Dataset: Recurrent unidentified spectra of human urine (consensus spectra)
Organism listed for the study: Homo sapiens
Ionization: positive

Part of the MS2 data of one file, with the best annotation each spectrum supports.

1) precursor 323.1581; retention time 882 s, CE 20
strong (>30%): 323.159 [C14H24N2NaO5+ precursor]
medium (5-30%): 138.053 [C5H9NNaO2+] 226.105 [C9H17NNaO4+ loss of C5H7NO] 277.096 309.065
weak (<5%): 94.032 146.096 [C10H12N+] 291.054 295.085 308.057
Assignment: Ion C14H24N2NaO5+, likely [M+Na]+ of C14H24N2O5; structure open. Class: Carboxylic acids and derivatives.
Possible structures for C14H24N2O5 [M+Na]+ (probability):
- CC(C)CC(NC(C)C(=O)N1CCCC1C(=O)O)C(=O)O 6%
- CCC(C)C(NC(=O)C(C)O)C(=O)N1CCCC1C(=O)O (in silico) 4%
- CC(C)CC(NC(=O)C(C)O)C(=O)N1CCCC1C(=O)O (in silico) 3%
- other 87%

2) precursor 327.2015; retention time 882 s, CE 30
strong (>30%): 89.060 [C4H9O2+ (piece *CCOCCO)]
medium (5-30%): 133.086 [C6H13O3+ (piece *CCOCCOCCO)] 181.073 227.079 280.905 309.100
weak (<5%): 81.070 85.028 87.044 98.984 107.085 141.016 149.096 152.070 177.112 265.111 291.090 299.000
Assignment: Best structure, with high confidence: heptaethylene glycol, OCCOCCOCCOCCOCCOCCOCCO (C14H30O8, [M+H]+). Class: Organooxygen compounds.
Possible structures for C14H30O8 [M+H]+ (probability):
- heptaethylene glycol, OCCOCCOCCOCCOCCOCCOCCO 94%
- other 6%

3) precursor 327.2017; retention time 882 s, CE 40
strong (>30%): 89.060 [C4H9O2+ (piece *CCOCCO)]
medium (5-30%): 98.984 133.086 [C6H13O3+ (piece *CCOCCOCCO)] 283.122 299.000 309.101
weak (<5%): 84.960 85.028 [C4H5O2+] 87.044 153.070 178.227 217.039 252.910 265.111 270.920 280.905 291.090 298.916
Assignment: Best structure, with high confidence: heptaethylene glycol, OCCOCCOCCOCCOCCOCCOCCO (C14H30O8, [M+H]+). Class: Organooxygen compounds.
Possible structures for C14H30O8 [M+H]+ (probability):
- heptaethylene glycol, OCCOCCOCCOCCOCCOCCOCCO 96%
- other 4%

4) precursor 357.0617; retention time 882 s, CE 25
strong (>30%): 122.027 [C3H8NO2S+] 135.048 [C5H11O2S+] 164.038 [C5H10NO3S+] 194.031 [C6H12NO2S2+]
medium (5-30%): 76.022 [C2H6NS+] 81.001 [CH5O2S+] 88.040 [C3H6NO2+] 103.039 [C4H7O3+] 118.033 [C4H8NOS+] 130.050 [C5H8NO3+] 146.027 [C5H8NO2S+] 180.066 [C9H10NO3+] 181.069 [C10H13OS+] 227.963 228.019 [C6H14NO2S3+] 245.973
weak (<5%): 152.074 178.059
Assignment: Ion C11H21N2O5S3+, likely [M+H]+ of C11H20N2O5S3; structure open. Class: Carboxylic acids and derivatives.
Possible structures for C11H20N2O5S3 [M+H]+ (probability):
- CC(=O)NC(CSC(=S)NCCCCS(C)(=O)=O)C(=O)O (in silico) 16%
- other 84%

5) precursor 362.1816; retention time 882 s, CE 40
strong (>30%): 109.102 [C8H13+] 151.112 [C10H15O+]
medium (5-30%): 107.086 [C8H11+] 123.117 [C9H15+] 141.019 [C6H5O4+] 169.123 [C10H17O2+] 298.073 316.084
weak (<5%): 91.920 123.096 140.098 143.152 158.097 [C11H12N+] 292.317 351.189
Assignment: Ion C16H28NO8+, likely [M+NH4]+ of C16H24O8; structure open.

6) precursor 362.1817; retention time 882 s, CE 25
strong (>30%): 169.123 [C10H17O2+]
medium (5-30%): 107.086 [C8H11+] 109.101 [C8H13+] 123.117 [C9H15+] 151.112 [C10H15O+] 298.073 339.077
weak (<5%): 50.053 58.980 148.896 158.096 [C11H12N+] 255.031 278.819 308.665 313.095 317.259 320.902 339.015
Assignment: Ion C16H28NO8+, likely [M+NH4]+ of C16H24O8; structure open.

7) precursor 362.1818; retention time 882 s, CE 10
strong (>30%): 169.123 [C10H17O2+]
medium (5-30%): 151.112 [C10H15O+] 327.144 [C16H23O7+ loss of H2O + NH3] 339.075 345.155 [C16H25O8+ loss of NH3] 357.088 362.183 [C16H28NO8+ precursor]
weak (<5%): 67.996 97.965 135.066 312.178 320.847 321.064 338.929 339.150
Assignment: Ion C16H28NO8+, likely [M+NH4]+ of C16H24O8; structure open.

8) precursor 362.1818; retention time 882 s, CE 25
strong (>30%): 169.123 [C10H17O2+]
medium (5-30%): 107.086 [C8H11+] 109.102 [C8H13+] 123.117 [C9H15+] 151.112 [C10H15O+] 313.096 339.076
weak (<5%): 68.905 78.040 118.049 141.018 [C6H5O4+] 155.098 158.097 [C11H12N+] 240.056 243.764 301.306 322.184 338.989
Assignment: Ion C16H28NO8+, likely [M+NH4]+ of C16H24O8; structure open.

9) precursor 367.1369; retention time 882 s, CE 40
strong (>30%): 191.104 [C10H16NaO2+]
medium (5-30%): 191.071 [C11H11O3+]
weak (<5%): 109.101 145.101 199.021 367.137 [C16H24NaO8+ precursor]
Assignment: Ion C16H24NaO8+, likely [M+Na]+ of C16H24O8; structure open.

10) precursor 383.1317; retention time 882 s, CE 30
strong (>30%): 207.100 [C10H16NaO3+]
medium (5-30%): 87.044 [C4H7O2+] 89.060 [C4H9O2+] 207.066 [C11H11O4+]
weak (<5%): 59.049 103.039 103.076 131.071 133.086 139.067 140.107 148.853 183.149 196.897 199.022 207.138 295.087 383.132 [C16H24NaO9+ precursor]
Assignment: Ion C16H24NaO9+, likely [M+Na]+ of C16H24O9; structure open.

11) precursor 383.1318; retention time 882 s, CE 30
strong (>30%): 207.065 [C11H11O4+] 207.100 [C10H16NaO3+]
weak (<5%): 136.048 199.022 268.126 323.080 341.091 383.133 [C16H24NaO9+ precursor]
Assignment: Ion C16H24NaO9+, likely [M+Na]+ of C16H24O9; structure open.
Possible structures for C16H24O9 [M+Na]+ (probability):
- CC(=CC1C(C(=O)OC2OC(C(=O)O)C(O)C(O)C2O)C1(C)C)CO 12%
- other 88%

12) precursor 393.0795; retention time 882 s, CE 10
strong (>30%): 393.079 [C16H18NaO10+ precursor]
medium (5-30%): 217.047 [C10H10NaO4+]
weak (<5%): 114.066 217.084 [C11H14NaO3+] 243.171
Assignment: Ion C16H18NaO10+, likely [M+Na]+ of C16H18O10; structure open. Class: Organooxygen compounds.
Possible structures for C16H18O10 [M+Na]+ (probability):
- CCOC(=O)c1ccccc1C(=O)OC1OC(C(=O)O)C(O)C(O)C1O 49%
- other 51%

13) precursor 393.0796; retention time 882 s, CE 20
strong (>30%): 217.047 [C10H10NaO4+]
medium (5-30%): 217.084 [C11H14NaO3+] 393.079 [C16H18NaO10+ precursor]
weak (<5%): 84.081 171.005 182.089 199.021 243.171
Assignment: Ion C16H18NaO10+, likely [M+Na]+ of C16H18O10; structure open.
Possible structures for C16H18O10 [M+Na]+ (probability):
- CCOC(=O)c1ccccc1C(=O)OC1OC(C(=O)O)C(O)C(O)C1O 49%
- other 51%

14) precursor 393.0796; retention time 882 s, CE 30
strong (>30%): 217.047 [C10H10NaO4+]
medium (5-30%): 151.076 [C9H11O2+] 171.005 243.171
weak (<5%): 84.081 114.066 130.086 147.113 180.139 192.139 217.085 229.123 232.097 247.133 393.080 [C16H18NaO10+ precursor]
Assignment: Ion C16H18NaO10+, likely [M+Na]+ of C16H18O10; structure open. Class: Organooxygen compounds.
Possible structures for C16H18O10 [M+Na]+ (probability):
- CCOC(=O)c1ccccc1C(=O)OC1OC(C(=O)O)C(O)C(O)C1O 49%
- other 51%

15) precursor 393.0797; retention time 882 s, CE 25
strong (>30%): 217.047 [C10H10NaO4+]
medium (5-30%): 243.171
weak (<5%): 84.081 114.066 151.076 171.005 180.138 199.021 217.084 247.133 255.171 393.080 [C16H18NaO10+ precursor]
Assignment: Ion C16H18NaO10+, likely [M+Na]+ of C16H18O10; structure open. Class: Organooxygen compounds.
Possible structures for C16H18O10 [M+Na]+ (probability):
- CCOC(=O)c1ccccc1C(=O)OC1OC(C(=O)O)C(O)C(O)C1O 49%
- other 51%

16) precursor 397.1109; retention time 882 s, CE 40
strong (>30%): 221.079 [C10H14NaO4+]
medium (5-30%): 84.081 87.044 [C4H7O2+] 89.060 [C4H9O2+] 110.071
weak (<5%): 55.054 [C4H7+] 81.933 100.076 117.071 125.096 [C8H13O+] 126.099 133.101 [C10H13+] 143.085 163.076 195.076 199.021 [C6H8NaO6+] 262.257 289.291
Assignment: Ion C16H22NaO10+, likely [M+Na]+ of C16H22O10; structure open.

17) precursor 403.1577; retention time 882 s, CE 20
strong (>30%): 227.126 [C10H20NaO4+] 403.158 [C16H28NaO10+ precursor]
weak (<5%): 205.016 360.155 386.135
Assignment: Composition C16H28NaO10+; not identified further.

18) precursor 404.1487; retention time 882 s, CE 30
strong (>30%): 176.082 [C9H10N3O+] 205.109 [C10H13N4O+]
medium (5-30%): 148.051 [C7H6N3O+] 294.101 [C14H17ClN3O2+] 372.122 [C18H19ClN5O2+ loss of CH4O] 404.148 [C19H23ClN5O3+ precursor]
weak (<5%): 83.073 183.045 184.053 210.055 211.064 218.116 219.124 225.079 [C11H14ClN2O+] 231.124 251.095 386.138 [C19H21ClN5O2+ loss of H2O] 387.146
Assignment: Ion C19H23ClN5O3+, likely [M+H]+ of C19H22ClN5O3; structure open.

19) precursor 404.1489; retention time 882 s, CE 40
strong (>30%): 176.082 [C9H10N3O+] 205.109 [C10H13N4O+]
medium (5-30%): 148.051 [C7H6N3O+] 162.066 [C8H8N3O+] 210.056 [C13H8NO2+] 225.079 [C11H14ClN2O+] 294.101 [C14H17ClN3O2+] 372.122 [C18H19ClN5O2+ loss of CH4O]
weak (<5%): 70.065 96.081 133.076 148.087 [C8H10N3+] 169.029 182.037 183.045 184.053 211.064 251.095
Assignment: Ion C19H23ClN5O3+, likely [M+H]+ of C19H22ClN5O3; structure open.

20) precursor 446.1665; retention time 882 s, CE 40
strong (>30%): 161.096 [C11H13O+] 207.102 [C12H15O3+]
medium (5-30%): 86.097 119.086 [C9H11+] 141.018 [C6H5O4+] 178.228 179.070 [C10H11O3+] 189.051 189.091 [C12H13O2+] 216.867 241.075 270.077 270.112 [C16H16NO3+] 286.117 388.702 422.499 439.385
weak (<5%): 57.949
Assignment: Ion C19H28NO11+, likely [M+NH4]+ of C19H24O11; structure open.

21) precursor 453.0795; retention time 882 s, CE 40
strong (>30%): 277.047 [C15H10NaO4+]
medium (5-30%): 277.141 277.177
weak (<5%): 69.918 151.833 172.113 217.257 277.106 347.053
Assignment: Ion C21H18NaO10+, likely [M+Na]+ of C21H18O10; structure open.
Possible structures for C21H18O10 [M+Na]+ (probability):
- O=C(O)C1OC(Oc2cc(O)c3c(=O)cc(-c4ccccc4)oc3c2)C(O)C(O)C1O 7%
- daidzein-7-o-glucuronide, O=C(O)C1OC(Oc2ccc3c(=O)c(-c4ccc(O)cc4)coc3c2)C(O)C(O)C1O 4%
- other 89%

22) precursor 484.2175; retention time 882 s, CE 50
strong (>30%): 84.081 [C5H10N+] 102.091 [C5H12NO+]
medium (5-30%): 85.028 [C4H5O2+] 114.066 131.049 [C9H7O+] 163.075 [C10H11O2+] 207.102 [C12H15O3+] 261.091 [C18H13O2+] 326.995 373.924 408.354
weak (<5%): 50.006 94.052 112.040 [C5H6NO2+] 116.081 119.123 137.899 431.859
Assignment: Ion C23H34NO10+, likely [M+H]+ of C23H33NO10; structure open.
Possible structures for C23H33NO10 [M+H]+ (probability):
- COc1cc(CCCCC(=O)N2CCC(O)CC2)ccc1OC1OC(C(=O)O)C(O)C(O)C1O (in silico) 11%
- other 89%

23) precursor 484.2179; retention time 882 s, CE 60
strong (>30%): 84.081 [C5H10N+] 102.091 [C5H12NO+] 131.049 [C9H7O+]
medium (5-30%): 56.049 [C3H6N+] 75.962 85.028 [C4H5O2+] 132.124 137.059 147.080 [C10H11O+] 163.075 [C10H11O2+] 201.183 207.101 [C12H15O3+] 285.948 308.091 431.179 441.184
weak (<5%): 144.889 281.844
Assignment: Ion C23H34NO10+, likely [M+H]+ of C23H33NO10; structure open.
Possible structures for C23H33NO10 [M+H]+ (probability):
- COc1cc(CCCCC(=O)N2CCC(O)CC2)ccc1OC1OC(C(=O)O)C(O)C(O)C1O (in silico) 11%
- other 89%

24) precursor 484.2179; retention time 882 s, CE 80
strong (>30%): 84.081 [C5H10N+] 102.092 [C5H12NO+] 103.054 [C8H7+] 131.049 [C9H7O+]
medium (5-30%): 51.048 55.054 [C4H7+] 56.049 [C3H6N+] 56.965 85.028 [C4H5O2+] 91.054 [C7H7+] 115.054 [C9H7+] 137.059 [C8H9O2+] 162.984 163.075 [C10H11O2+] 253.923 348.352 448.452 463.173
Assignment: Ion C23H34NO10+, likely [M+H]+ of C23H33NO10; structure open.
Possible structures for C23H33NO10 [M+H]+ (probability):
- COc1cc(CCCCC(=O)N2CCC(O)CC2)ccc1OC1OC(C(=O)O)C(O)C(O)C1O (in silico) 11%
- other 89%

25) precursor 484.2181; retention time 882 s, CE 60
strong (>30%): 84.081 [C5H10N+] 102.091 [C5H12NO+]
medium (5-30%): 85.028 [C4H5O2+] 131.049 [C9H7O+] 147.080 [C10H11O+] 163.075 [C10H11O2+] 207.102 [C12H15O3+]
weak (<5%): 56.050 [C3H6N+] 71.013 73.028 137.060 184.133 261.090 290.905 308.186 311.993 368.385 442.950
Assignment: Ion C23H34NO10+, likely [M+H]+ of C23H33NO10; structure open.
Possible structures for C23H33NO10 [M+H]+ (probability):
- COc1cc(CCCCC(=O)N2CCC(O)CC2)ccc1OC1OC(C(=O)O)C(O)C(O)C1O (in silico) 11%
- other 89%

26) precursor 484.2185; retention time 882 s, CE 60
strong (>30%): 84.081 [C5H10N+] 102.092 [C5H12NO+] 131.049 [C9H7O+]
medium (5-30%): 55.054 [C4H7+] 56.049 [C3H6N+] 84.960 85.028 [C4H5O2+] 100.076 [C5H10NO+] 147.080 [C10H11O+] 163.075 [C10H11O2+] 178.227 180.100 207.101 [C12H15O3+] 294.164 382.713 414.065
weak (<5%): 85.924 189.833
Assignment: Ion C23H34NO10+, likely [M+H]+ of C23H33NO10; structure open.
Possible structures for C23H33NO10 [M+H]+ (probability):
- COc1cc(CCCCC(=O)N2CCC(O)CC2)ccc1OC1OC(C(=O)O)C(O)C(O)C1O (in silico) 11%
- other 89%

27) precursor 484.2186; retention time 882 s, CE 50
strong (>30%): 84.081 [C5H10N+] 102.091 [C5H12NO+]
medium (5-30%): 85.028 [C4H5O2+] 131.049 [C9H7O+] 141.018 [C6H5O4+] 163.076 [C10H11O2+] 207.102 [C12H15O3+] 308.186 [C17H26NO4+]
weak (<5%): 56.050 95.012 108.015 113.023 [C5H5O3+] 221.236 270.147 293.151 345.255 390.728
Assignment: Ion C23H34NO10+, likely [M+H]+ of C23H33NO10; structure open.
Possible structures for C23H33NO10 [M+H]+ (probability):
- COc1cc(CCCCC(=O)N2CCC(O)CC2)ccc1OC1OC(C(=O)O)C(O)C(O)C1O (in silico) 11%
- other 89%

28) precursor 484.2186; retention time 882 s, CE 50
strong (>30%): 84.081 [C5H10N+] 102.092 [C5H12NO+]
medium (5-30%): 56.049 [C3H6N+] 131.049 [C9H7O+] 141.018 [C6H5O4+] 147.080 [C10H11O+] 163.076 [C10H11O2+] 184.133 [C10H18NO2+] 207.102 [C12H15O3+] 308.186 [C17H26NO4+]
weak (<5%): 73.029 85.028 [C4H5O2+] 95.013 114.066 137.060 143.045 161.061 326.996
Assignment: Ion C23H34NO10+, likely [M+H]+ of C23H33NO10; structure open.
Possible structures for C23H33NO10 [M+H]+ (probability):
- COc1cc(CCCCC(=O)N2CCC(O)CC2)ccc1OC1OC(C(=O)O)C(O)C(O)C1O (in silico) 11%
- other 89%

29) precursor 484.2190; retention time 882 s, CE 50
strong (>30%): 84.081 [C5H10N+] 102.091 [C5H12NO+]
medium (5-30%): 85.028 [C4H5O2+] 131.049 [C9H7O+] 147.081 [C10H11O+] 163.075 [C10H11O2+] 178.229 184.133 [C10H18NO2+] 207.101 [C12H15O3+] 308.186 [C17H26NO4+]
weak (<5%): 76.110 103.087 141.018 [C6H5O4+] 261.090 305.931 353.995 356.985 409.044
Assignment: Ion C23H34NO10+, likely [M+H]+ of C23H33NO10; structure open.
Possible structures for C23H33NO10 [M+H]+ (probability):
- COc1cc(CCCCC(=O)N2CCC(O)CC2)ccc1OC1OC(C(=O)O)C(O)C(O)C1O (in silico) 11%
- other 89%
